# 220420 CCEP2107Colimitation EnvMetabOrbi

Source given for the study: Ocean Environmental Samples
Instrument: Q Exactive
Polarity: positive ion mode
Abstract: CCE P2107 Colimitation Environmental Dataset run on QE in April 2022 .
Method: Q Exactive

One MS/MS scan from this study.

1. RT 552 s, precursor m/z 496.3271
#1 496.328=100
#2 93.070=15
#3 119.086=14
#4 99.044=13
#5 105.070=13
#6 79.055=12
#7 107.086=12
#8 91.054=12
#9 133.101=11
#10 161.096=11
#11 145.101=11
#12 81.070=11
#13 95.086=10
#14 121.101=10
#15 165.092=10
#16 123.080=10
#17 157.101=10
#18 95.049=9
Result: Composition C27H46NO7+; not identified further. Estimated probability 0.97.
Annotated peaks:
- 496.328: C27H46NO7+ precursor
- 165.092: C10H13O2+
- 161.096: C11H13O+
- 157.101: C12H13+
- 145.101: C11H13+
- 133.101: C10H13+
- 123.080: C8H11O+
- 121.101: C9H13+
- 119.086: C9H11+
- 107.086: C8H11+
- 105.070: C8H9+
- 99.044: C5H7O2+
- 95.086: C7H11+
- 95.049: C6H7O+
- 93.070: C7H9+
- 91.054: C7H7+
- 81.070: C6H9+
- 79.055: C6H7+
